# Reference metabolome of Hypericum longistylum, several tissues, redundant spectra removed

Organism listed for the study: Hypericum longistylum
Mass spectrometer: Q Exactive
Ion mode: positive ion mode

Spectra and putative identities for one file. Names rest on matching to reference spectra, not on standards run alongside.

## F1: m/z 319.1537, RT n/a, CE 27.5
- 69.0706 (31.2) [C5H9+];
- 107.0495 (11.7) [C7H7O+];
- 135.0440 (47.1) [C8H7O2+];
- 147.0804 (17.5) [C10H11O+];
- 163.0390 (31.8) [C9H7O3+];
- 175.0753 (74.5) [C11H11O2+];
- 203.0701 (47.6) [C12H11O3+];
- 217.0859 (13.0) [C13H13O3+];
- 231.0651 (10.8) [C13H11O4+ loss of C5H12O];
- 245.0807 (12.3) [C14H13O4+ loss of C4H10O];
- 255.1380 (12.4) [C17H19O2+ loss of CH2O2 + H2O];
- 273.1483 (22.7) [C17H21O3+ loss of CH2O2];
- 301.1432 (54.1) [C18H21O4+ loss of H2O];
- 319.1538 (100.0) [C18H23O5+ precursor]
Call: Likely formula C18H22O5 ([M+H]+, ion C18H23O5+). (p = 0.84).
Possible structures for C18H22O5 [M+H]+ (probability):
- CC1CCCC(=O)CCCC=Cc2c(O)cc(O)cc2C(=O)O1: 0.48
- Zearalenone, CC1CCCC(=O)CCCC=Cc2cc(O)cc(O)c2C(=O)O1: 0.21
- something else: 0.31

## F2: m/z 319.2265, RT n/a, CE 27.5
- 67.0549 (29.4) [C5H7+];
- 81.0705 (100.0) [C6H9+];
- 93.0703 (48.6) [C7H9+];
- 95.0859 (61.0) [C7H11+];
- 105.0701 (50.3) [C8H9+];
- 107.0858 (60.1) [C8H11+];
- 109.1014 (39.8) [C8H13+];
- 121.1013 (50.0) [C9H13+];
- 133.1011 (43.2) [C10H13+];
- 135.1166 (29.9) [C10H15+];
- 145.1012 (31.8) [C11H13+];
- 219.1744 (34.4) [C15H23O+];
- 273.2209 (31.0) [C19H29O+ loss of CH2O2];
- 301.2152 (53.9)
Call: Ion formula C20H31O3+; adduct and structure open. (p = 1.00)

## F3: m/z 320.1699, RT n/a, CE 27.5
- 67.0549 (5.4) [C5H7+];
- 69.0342 (31.4) [C4H5O+];
- 71.0498 (5.9) [C4H7O+];
- 83.0497 (31.8) [C5H7O+];
- 85.0653 (9.3) [C5H9O+];
- 95.0496 (12.5) [C6H7O+];
- 113.0599 (59.8) [C6H9O2+];
- 115.0390 (8.1) [C5H7O3+];
- 127.0754 (16.0) [C7H11O2+];
- 137.0233 (9.3) [C7H5O3+];
- 141.0544 (15.0) [C7H9O3+];
- 159.0650 (100.0) [C7H11O4+];
- 239.1278 (9.5) [C13H19O4+ loss of CH7NO3];
- 285.1328 (20.3) [C14H21O6+ loss of H2O + NH3]
Call: Likely formula C14H22O7 ([M+NH4]+, ion C14H26NO7+). (p = 0.99)

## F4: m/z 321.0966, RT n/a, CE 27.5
- 95.0496 (24.7) [C6H7O+];
- 111.0443 (43.3) [C6H7O2+];
- 123.0442 (46.4) [C7H7O2+];
- 124.0520 (12.9) [C7H8O2+•];
- 139.0389 (100.0) [C7H7O3+];
- 149.0234 (20.5) [C8H5O3+];
- 153.0545 (46.9) [C8H9O3+];
- 155.0337 (14.7) [C7H7O4+];
- 169.0495 (27.2) [C8H9O4+];
- 179.0339 (17.5) [C9H7O4+];
- 181.0495 (20.4) [C9H9O4+];
- 182.0573 (19.0) [C9H10O4+•];
- 197.0443 (21.1) [C9H9O5+];
- 321.0963 (14.9) [C16H17O7+ precursor]
Call: Likely formula C16H16O7 ([M+H]+, ion C16H17O7+). (p = 0.85)

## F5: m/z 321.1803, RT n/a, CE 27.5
- 84.0449 (15.0) [C4H6NO+];
- 85.0288 (12.2) [C4H5O2+];
- 130.0499 (30.1) [C5H8NO3+];
- 136.1119 (18.6) [C9H14N+];
- 192.1381 (56.1) [C12H18NO+];
- 204.1018 (17.0) [C12H14NO2+];
- 206.0809 (24.0) [C11H12NO3+];
- 234.1123 (17.4) [C13H16NO3+ loss of C4H9NO];
- 250.1075 (20.4) [C13H16NO4+ loss of C4H9N];
- 258.1487 (31.3) [C16H20NO2+ loss of CH5NO2];
- 262.1071 (38.4) [C14H16NO4+ loss of C3H9N];
- 275.1749 (12.0) [C16H23N2O2+ loss of CH2O2];
- 304.1539 (66.2) [C17H22NO4+ loss of NH3];
- 321.1804 (100.0) [C17H25N2O4+ precursor]
Call: Likely formula C17H24N2O4 ([M+H]+, ion C17H25N2O4+). (p = 0.78)

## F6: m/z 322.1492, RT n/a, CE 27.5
- 79.0549 (21.0) [C6H7+];
- 81.0705 (29.8) [C6H9+];
- 91.0546 (10.1) [C7H7+];
- 97.0652 (12.0) [C6H9O+];
- 109.0651 (21.1) [C7H9O+];
- 139.0387 (8.8) [C7H7O3+];
- 147.0804 (9.2) [C10H11O+];
- 163.0753 (9.4) [C10H11O2+];
- 165.0911 (17.8) [C10H13O2+];
- 193.0860 (18.9) [C11H13O3+];
- 199.0962 (14.8) [C10H15O4+];
- 211.0964 (12.8) [C11H15O4+];
- 227.0912 (11.5) [C11H15O5+ loss of C2H9NO3];
- 255.0863 (100.0) [C12H15O6+ loss of CH9NO2]
Call: Likely formula C13H20O8 ([M+NH4]+, ion C13H24NO8+). (p = 0.99)

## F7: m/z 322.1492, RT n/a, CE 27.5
- 79.0548 (20.1) [C6H7+];
- 81.0705 (32.0) [C6H9+];
- 91.0546 (10.1) [C7H7+];
- 95.0132 (10.2) [C5H3O2+];
- 97.0652 (17.0) [C6H9O+];
- 109.0651 (21.7) [C7H9O+];
- 139.0388 (12.1) [C7H7O3+];
- 165.0911 (19.0) [C10H13O2+];
- 193.0858 (21.9) [C11H13O3+];
- 199.0962 (14.6) [C10H15O4+];
- 209.0808 (10.0) [C11H13O4+];
- 211.0964 (11.5) [C11H15O4+];
- 227.0913 (10.8) [C11H15O5+ loss of C2H9NO3];
- 255.0862 (100.0) [C12H15O6+ loss of CH9NO2]
Call: Likely formula C13H20O8 ([M+NH4]+, ion C13H24NO8+). (p = 0.99)

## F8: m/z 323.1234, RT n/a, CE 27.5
- 89.0391 (4.9) [C7H5+];
- 117.0336 (17.9) [C8H5O+];
- 129.0658 (18.3) [C5H9N2O2+];
- 145.0283 (53.2) [C9H5O2+];
- 149.0597 (6.1) [C9H9O2+];
- 163.0750 (4.8) [C10H11O2+];
- 177.0545 (100.0) [C10H9O3+];
- 179.0699 (8.2) [C10H11O3+];
- 191.0697 (14.2) [C11H11O3+];
- 199.0751 (7.6) [C13H11O2+];
- 227.0700 (5.9) [C14H11O3+ loss of CH8N2O3];
- 245.0806 (25.7) [C14H13O4+ loss of CH6N2O2];
- 275.0909 (13.4);
- 287.0903 (5.3)
Call: Likely formula C15H18N2O6 ([M+H]+, ion C15H19N2O6+). (p = 0.92)

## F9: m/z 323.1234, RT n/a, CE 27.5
- 89.0390 (5.5) [C7H5+];
- 117.0336 (18.1) [C8H5O+];
- 129.0658 (18.8) [C5H9N2O2+];
- 145.0283 (52.9) [C9H5O2+];
- 149.0598 (8.0) [C9H9O2+];
- 163.0753 (6.5) [C10H11O2+];
- 177.0545 (100.0) [C10H9O3+];
- 179.0701 (10.3) [C10H11O3+];
- 191.0697 (18.6) [C11H11O3+];
- 199.0750 (11.1) [C13H11O2+];
- 227.0700 (8.0) [C14H11O3+ loss of CH8N2O3];
- 245.0806 (30.9) [C14H13O4+ loss of CH6N2O2];
- 275.0910 (16.6);
- 287.0910 (6.6)
Call: Likely formula C15H18N2O6 ([M+H]+, ion C15H19N2O6+). (p = 0.91)

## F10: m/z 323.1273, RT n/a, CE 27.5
- 105.0701 (10.6) [C8H9+];
- 137.0595 (24.4) [C8H9O2+];
- 161.0596 (65.0) [C10H9O2+];
- 199.0751 (11.3) [C13H11O2+];
- 202.0774 (16.3) [C16H10+•];
- 203.0852 (24.7) [C16H11+];
- 231.0802 (44.3) [C17H11O+ loss of C3H8O3];
- 248.0828 (21.0) [C17H12O2+•];
- 259.0752 (33.8) [C18H11O2+ loss of C2H8O2];
- 260.0829 (22.5) [C18H12O2+•];
- 263.1064 (18.2) [C18H15O2+ loss of C2H4O2];
- 276.0777 (17.0) [C18H12O3+•];
- 291.1011 (100.0) [C19H15O3+ loss of CH4O];
- 323.1274 (67.8) [C20H19O4+ precursor]
Call: Ion formula C20H19O4+; adduct and structure open. (p = 1.00)

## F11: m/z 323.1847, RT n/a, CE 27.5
- 81.0704 (3.9);
- 109.0650 (4.2) [C7H9O+];
- 123.1169 (14.7) [C9H15+];
- 127.0390 (2.0);
- 135.1167 (2.6);
- 137.0595 (6.8) [C8H9O2+];
- 153.0544 (3.4);
- 165.0545 (100.0) [C9H9O3+];
- 166.0578 (2.7);
- 287.1637 (42.3) [C18H23O3+ loss of 2 H2O];
- 288.1674 (2.5);
- 305.1742 (10.6) [C18H25O4+ loss of H2O];
- 323.1853 (2.0) [C18H27O5+ precursor]
Call: Likely formula C18H26O5 ([M+H]+, ion C18H27O5+). (p = 0.94)

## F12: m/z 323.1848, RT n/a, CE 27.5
- 55.0550 (31.6) [C4H7+];
- 69.0706 (68.3) [C5H9+];
- 71.0499 (35.9) [C4H7O+];
- 93.0702 (38.7) [C7H9+];
- 105.0701 (35.7) [C8H9+];
- 107.0857 (58.7) [C8H11+];
- 109.1013 (40.3) [C8H13+];
- 135.1166 (73.9) [C10H15+];
- 175.1117 (37.2) [C12H15O+];
- 183.0651 (32.0) [C9H11O4+];
- 269.1534 (47.5) [C18H21O2+ loss of 3 H2O];
- 287.1638 (100.0) [C18H23O3+ loss of 2 H2O];
- 291.1017 (32.8);
- 305.1766 (47.5)
Call: Likely formula C18H26O5 ([M+H]+, ion C18H27O5+). (p = 0.84)

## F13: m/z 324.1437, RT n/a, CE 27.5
- 173.0598 (2.7);
- 187.0753 (4.7) [C12H11O2+];
- 195.0650 (2.3);
- 197.0953 (2.6);
- 205.0864 (3.3);
- 215.1065 (4.0) [C14H15O2+];
- 217.0860 (10.1) [C13H13O3+];
- 229.0862 (3.9);
- 233.1172 (5.2) [C14H17O3+ loss of C2H5NO3];
- 243.1015 (16.7) [C15H15O3+ loss of CH7NO3];
- 260.1281 (17.4) [C15H18NO3+ loss of CH2O2 + H2O];
- 306.1332 (100.0) [C16H20NO5+ loss of H2O];
- 307.1367 (6.9);
- 324.1449 (4.3) [C16H22NO6+ precursor]
Call: Likely formula C16H21NO6 ([M+H]+, ion C16H22NO6+). (p = 0.90)

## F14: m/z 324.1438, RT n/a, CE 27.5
- 68.0502 (4.1) [C4H6N+];
- 114.0552 (5.5) [C5H8NO2+];
- 124.0758 (3.9);
- 163.0751 (6.8) [C10H11O2+];
- 191.0692 (10.2);
- 199.0752 (7.8) [C13H11O2+];
- 205.0858 (17.1) [C12H13O3+];
- 217.0858 (22.4) [C13H13O3+];
- 244.1332 (4.0) [C15H18NO2+ loss of CH4O4];
- 245.1172 (4.9) [C15H17O3+ loss of CH5NO3];
- 260.1279 (12.7) [C15H18NO3+ loss of CH2O2 + H2O];
- 306.1332 (100.0) [C16H20NO5+ loss of H2O];
- 307.1361 (9.6);
- 324.1436 (6.9) [C16H22NO6+ precursor]
Call: Likely formula C16H21NO6 ([M+H]+, ion C16H22NO6+). (p = 0.89)

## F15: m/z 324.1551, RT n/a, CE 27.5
- 57.0343 (4.4) [C3H5O+];
- 61.0291 (2.6) [C2H5O2+];
- 69.0342 (9.1) [C4H5O+];
- 70.0774 (3.1);
- 71.0498 (3.5) [C4H7O+];
- 99.0445 (4.4) [C5H7O2+];
- 127.0754 (12.4) [C7H11O2+];
- 145.0858 (5.0) [C7H13O3+];
- 172.0868 (14.2) [C10H10N3+];
- 175.0873 (2.5) [C10H11N2O+];
- 190.0973 (52.3) [C10H12N3O+];
- 191.0814 (27.8) [C10H11N2O2+];
- 307.1286 (13.2) [C15H19N2O5+ loss of NH3];
- 324.1549 (100.0) [C15H22N3O5+ precursor]
Call: Likely formula C15H21N3O5 ([M+H]+, ion C15H22N3O5+). (p = 0.82)

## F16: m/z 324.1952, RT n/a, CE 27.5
- 79.0548 (14.5) [C6H7+];
- 93.0703 (1.5);
- 103.0545 (29.0) [C8H7+];
- 105.0701 (2.8) [C8H9+];
- 107.0494 (17.1) [C7H7O+];
- 118.0652 (3.8) [C8H8N+];
- 121.0649 (1.1);
- 131.0491 (11.9) [C9H7O+];
- 132.0808 (1.2);
- 133.0883 (1.1);
- 146.0958 (1.6);
- 176.1432 (41.1) [C12H18N+];
- 203.1798 (1.0);
- 324.1953 (100.0) [C21H26NO2+ precursor]
Call: Ion formula C21H26NO2+; adduct and structure open. (p = 0.99)

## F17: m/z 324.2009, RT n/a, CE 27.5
- 57.0343 (25.8) [C3H5O+];
- 67.0549 (19.4) [C5H7+];
- 69.0341 (12.4) [C4H5O+];
- 69.0706 (11.9) [C5H9+];
- 81.0338 (9.5) [C5H5O+];
- 83.0861 (11.9) [C6H11+];
- 85.0289 (37.5) [C4H5O2+];
- 109.1014 (100.0) [C8H13+];
- 127.1118 (57.7) [C8H15O+];
- 144.0805 (8.9);
- 145.1221 (19.4) [C8H17O2+];
- 191.0815 (36.9);
- 306.1332 (19.3);
- 307.1282 (13.3)
Call: Likely formula C14H26O7 ([M+NH4]+, ion C14H30NO7+). Likely class: Fatty Acyls. (p = 0.95).
Possible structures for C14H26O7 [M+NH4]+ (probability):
- CC(=O)CCCCC(C)OC1OC(CO)C(O)C(O)C1O (in silico): 0.09
- CC(=O)CCCCCCOC1OC(CO)C(O)C(O)C1O (in silico): 0.05
- CC(=O)C(C)CCCCOC1OC(CO)C(O)C(O)C1O: 0.03
- something else: 0.83

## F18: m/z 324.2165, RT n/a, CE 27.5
- 69.0706 (9.5) [C5H9+];
- 81.0705 (8.2) [C6H9+];
- 86.0970 (100.0) [C5H12N+];
- 91.0547 (11.1) [C7H7+];
- 93.0704 (13.3) [C7H9+];
- 105.0702 (16.6) [C8H9+];
- 109.0650 (9.2) [C7H9O+];
- 132.1019 (30.1) [C6H14NO2+];
- 133.1010 (17.6) [C10H13+];
- 147.1167 (14.9) [C11H15+];
- 151.1117 (44.7) [C10H15O+];
- 260.2010 (6.9) [C17H26NO+ loss of CH2O2 + H2O];
- 278.2113 (31.0) [C17H28NO2+ loss of CH2O2];
- 324.2172 (23.9) [C18H30NO4+ precursor]
Call: [M+H]+, C18H29NO4, CCC=CCC1C(=O)CCC1CC(=O)NC(C(=O)O)C(C)CC, JA-L-Ile [level 2] A positional isomer or stereoisomer could give the same spectrum.

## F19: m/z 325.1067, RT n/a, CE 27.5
- 241.0491 (3.5) [C14H9O4+ loss of C5H8O];
- 267.0652 (7.4) [C16H11O4+ loss of C3H6O];
- 269.0444 (4.1) [C15H9O5+ loss of C4H8];
- 271.0598 (7.1) [C15H11O5+ loss of C4H6];
- 281.0802 (2.6) [C17H13O4+ loss of C2H4O];
- 283.0600 (2.5) [C16H11O5+ loss of C3H6];
- 291.0651 (6.3) [C18H11O4+ loss of CH6O];
- 292.0724 (8.3) [C18H12O4+•];
- 293.0801 (4.5) [C18H13O4+ loss of CH4O];
- 295.0598 (18.3) [C17H11O5+ loss of C2H6];
- 307.0962 (20.4) [C19H15O4+ loss of H2O];
- 309.0753 (13.1) [C18H13O5+ loss of CH4];
- 310.0830 (13.5) [C18H14O5+•];
- 325.1066 (100.0) [C19H17O5+ precursor]
Call: Ion formula C19H17O5+; adduct and structure open. (p = 1.00)

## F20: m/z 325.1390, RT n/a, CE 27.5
- 56.9655 (3.0);
- 69.0341 (2.8);
- 85.0289 (7.0) [C4H5O2+];
- 97.0287 (2.9);
- 118.0652 (3.0);
- 127.0390 (2.7);
- 133.0758 (4.2) [C8H9N2+];
- 145.0525 (2.0);
- 145.0758 (100.0) [C9H9N2+];
- 146.0794 (3.2);
- 147.0440 (3.2);
- 163.0386 (6.4) [C9H7O3+];
- 163.0864 (56.5) [C9H11N2O+];
- 325.1389 (84.1) [C15H21N2O6+ precursor]
Call: Likely formula C15H20N2O6 ([M+H]+, ion C15H21N2O6+). Likely class: Organooxygen compounds. (p = 0.97).
Possible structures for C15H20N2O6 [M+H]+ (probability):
- Cc1ccc2nc(COC3OC(CO)C(O)C(O)C3O)[nH]c2c1 (in silico): 0.14
- something else: 0.86

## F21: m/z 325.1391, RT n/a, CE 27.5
- 57.0343 (4.1) [C3H5O+];
- 69.0342 (8.0) [C4H5O+];
- 130.0500 (2.9);
- 145.0758 (7.6) [C9H9N2+];
- 147.0915 (94.0) [C9H11N2+];
- 148.0946 (2.9);
- 152.1434 (3.8);
- 159.0916 (4.0) [C10H11N2+];
- 191.0813 (95.1) [C10H11N2O2+];
- 192.0844 (3.3);
- 281.1495 (46.3) [C14H21N2O4+ loss of CO2];
- 282.1530 (3.0);
- 307.1284 (8.1) [C15H19N2O5+ loss of H2O];
- 325.1390 (100.0) [C15H21N2O6+ precursor]
Call: Likely formula C15H20N2O6 ([M+H]+, ion C15H21N2O6+). (p = 0.74).
Possible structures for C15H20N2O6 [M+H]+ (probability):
- Quinoxalinedione + 2Methyl +, Cc1cc2[nH]c(=O)c(=O)n(CC(O)C(O)C(O)CO)c2cc1C: 0.20
- Cc1cc2nc(C(=O)O)n(CC(O)C(O)C(O)CO)c2cc1C (in silico): 0.16
- something else: 0.64

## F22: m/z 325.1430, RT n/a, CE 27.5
- 53.0395 (2.2);
- 95.0496 (8.4) [C6H7O+];
- 105.0338 (100.0) [C7H5O+];
- 106.0371 (2.6);
- 325.1433 (14.8) [C20H21O4+ precursor]
Call: Ion formula C20H21O4+; adduct and structure open. (p = 0.99)

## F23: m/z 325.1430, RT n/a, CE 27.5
- 95.0496 (8.3) [C6H7O+];
- 105.0338 (100.0) [C7H5O+];
- 106.0370 (2.4);
- 179.0336 (2.8);
- 257.0805 (2.9);
- 325.1430 (13.8) [C20H21O4+ precursor]
Call: Ion formula C20H21O4+; adduct and structure open. (p = 0.99)

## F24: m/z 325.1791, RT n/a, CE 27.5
- 67.0549 (5.3) [C5H7+];
- 123.0440 (6.2) [C7H7O2+];
- 143.0853 (5.5) [C11H11+];
- 209.1321 (12.4) [C16H17+];
- 222.1037 (5.6) [C16H14O+•];
- 237.1270 (19.0) [C17H17O+ loss of C4H8O2];
- 249.1269 (5.5) [C18H17O+ loss of C3H8O2];
- 251.1790 (24.2) [C19H23+ loss of C2H2O3];
- 265.1219 (18.5) [C18H17O2+ loss of C3H8O];
- 277.1219 (5.2) [C19H17O2+ loss of C2H8O];
- 279.1738 (9.7) [C20H23O+ loss of CH2O2];
- 292.1449 (5.5) [C20H20O2+•];
- 307.1686 (47.8) [C21H23O2+ loss of H2O];
- 325.1791 (100.0) [C21H25O3+ precursor]
Call: Ion formula C21H25O3+; adduct and structure open. (p = 0.99)

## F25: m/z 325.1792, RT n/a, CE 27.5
- 83.0133 (5.5) [C4H3O2+];
- 123.0441 (5.4) [C7H7O2+];
- 205.0853 (7.5) [C12H13O3+];
- 209.1322 (10.8) [C16H17+];
- 237.1270 (17.0) [C17H17O+ loss of C4H8O2];
- 249.1270 (5.2) [C18H17O+ loss of C3H8O2];
- 251.1790 (22.1) [C19H23+ loss of C2H2O3];
- 264.1505 (5.4) [C19H20O+•];
- 265.1220 (17.7) [C18H17O2+ loss of C3H8O];
- 277.1219 (6.0) [C19H17O2+ loss of C2H8O];
- 279.1739 (9.3) [C20H23O+ loss of CH2O2];
- 292.1452 (6.3) [C20H20O2+•];
- 307.1687 (46.8) [C21H23O2+ loss of H2O];
- 325.1791 (100.0) [C21H25O3+ precursor]
Call: Ion formula C21H25O3+; adduct and structure open. (p = 0.99)

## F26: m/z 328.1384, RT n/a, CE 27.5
- 79.0547 (2.2);
- 91.0546 (2.0);
- 93.0703 (3.1);
- 98.9845 (37.3);
- 103.0545 (4.5) [C8H7+];
- 120.0808 (14.1) [C8H10N+];
- 130.0652 (2.1);
- 148.0755 (100.0) [C9H10NO+];
- 149.0790 (2.6);
- 166.0862 (6.9) [C9H12NO2+];
- 174.9921 (4.0)
Call: Likely formula C15H21NO7 ([M+H]+, ion C15H22NO7+). (p = 0.96)

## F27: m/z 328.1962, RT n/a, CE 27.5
- 57.0342 (3.9);
- 59.0499 (50.4) [C3H7O+];
- 73.0654 (100.0) [C4H9O+];
- 85.0289 (11.1) [C4H5O2+];
- 97.0290 (2.3);
- 98.9845 (30.0);
- 117.0911 (11.7) [C6H13O2+];
- 131.1066 (10.6) [C7H15O2+];
- 149.1171 (76.5) [C7H17O3+];
- 174.9917 (4.5);
- 190.0868 (2.6)
Call: Likely formula C13H26O8 ([M+NH4]+, ion C13H30NO8+). (p = 0.99)

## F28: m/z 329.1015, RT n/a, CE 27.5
- 98.9845 (10.5);
- 229.0493 (4.6) [C13H9O4+];
- 257.0440 (100.0) [C14H9O5+ loss of C4H8O];
- 258.0478 (2.4);
- 311.0908 (5.8) [C18H15O5+ loss of H2O];
- 329.1014 (20.7) [C18H17O6+ precursor]
Call: Likely formula C18H16O6 ([M+H]+, ion C18H17O6+). Likely class: Benzopyrans. (p = 0.96)

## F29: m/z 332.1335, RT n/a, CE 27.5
- 67.0549 (2.9);
- 69.0342 (7.2) [C4H5O+];
- 85.0290 (9.1) [C4H5O2+];
- 97.0288 (3.6);
- 106.0653 (3.9);
- 108.0810 (100.0) [C7H10N+];
- 123.0681 (3.8);
- 124.0758 (14.9) [C7H10NO+];
- 134.0600 (9.7) [C8H8NO+];
- 136.0756 (14.6) [C8H10NO+];
- 152.0705 (67.0) [C8H10NO2+];
- 170.0809 (7.0) [C8H12NO3+];
- 314.1229 (37.3) [C14H20NO7+ loss of H2O];
- 332.1336 (71.2) [C14H22NO8+ precursor]
Call: Ion formula C14H22NO8+; adduct and structure open. (p = 1.00)

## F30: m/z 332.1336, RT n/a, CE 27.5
- 67.0548 (2.9);
- 69.0342 (7.0) [C4H5O+];
- 85.0288 (7.2) [C4H5O2+];
- 97.0286 (3.1);
- 106.0653 (5.0) [C7H8N+];
- 108.0810 (100.0) [C7H10N+];
- 123.0679 (4.4);
- 124.0757 (15.3) [C7H10NO+];
- 134.0599 (8.6) [C8H8NO+];
- 136.0755 (12.7) [C8H10NO+];
- 152.0704 (65.0) [C8H10NO2+];
- 170.0806 (7.5) [C8H12NO3+];
- 314.1229 (37.7) [C14H20NO7+ loss of H2O];
- 332.1334 (73.8) [C14H22NO8+ precursor]
Call: Ion formula C14H22NO8+; adduct and structure open. Likely class: Pyridines and derivatives. (p = 1.00)

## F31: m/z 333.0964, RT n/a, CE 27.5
- 93.0703 (2.4);
- 98.9846 (5.9);
- 107.0858 (2.0);
- 121.1012 (5.0) [C9H13+];
- 153.0180 (2.6);
- 187.0388 (3.8);
- 205.0493 (2.6);
- 215.0338 (7.0) [C12H7O4+];
- 243.0285 (3.5);
- 260.0311 (3.3);
- 261.0391 (100.0) [C13H9O6+ loss of C4H8O];
- 262.0409 (5.1);
- 315.0866 (2.1);
- 333.0963 (68.4) [C17H17O7+ precursor]
Call: Likely formula C17H16O7 ([M+H]+, ion C17H17O7+). (p = 0.99)

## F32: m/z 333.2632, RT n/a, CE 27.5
- 67.0549 (70.0) [C5H7+];
- 69.0707 (25.2) [C5H9+];
- 81.0705 (100.0) [C6H9+];
- 93.0704 (26.2) [C7H9+];
- 95.0859 (88.4) [C7H11+];
- 98.9845 (32.8);
- 105.0338 (78.5) [C7H5O+];
- 107.0857 (21.7) [C8H11+];
- 109.1014 (53.9) [C8H13+];
- 121.1012 (25.5) [C9H13+];
- 123.1171 (29.5) [C9H15+];
- 137.0596 (44.0) [C8H9O2+];
- 167.0702 (48.9);
- 279.2317 (82.3) [C18H31O2+ loss of 3 H2O]
Call: Likely formula C18H36O5 ([M+H]+, ion C18H37O5+). (p = 0.96)

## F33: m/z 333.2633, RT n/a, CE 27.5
- 67.0549 (50.1) [C5H7+];
- 69.0706 (19.1) [C5H9+];
- 81.0705 (66.0) [C6H9+];
- 93.0704 (19.7) [C7H9+];
- 95.0860 (65.4) [C7H11+];
- 98.9846 (32.1);
- 105.0339 (100.0) [C7H5O+];
- 105.0701 (19.2) [C8H9+];
- 109.0288 (37.6) [C6H5O2+];
- 109.1015 (36.9) [C8H13+];
- 137.0597 (74.0) [C8H9O2+];
- 167.0703 (70.6);
- 279.2318 (62.7) [C18H31O2+ loss of 3 H2O];
- 288.0994 (21.4)
Call: Likely formula C18H36O5 ([M+H]+, ion C18H37O5+). (p = 0.93)
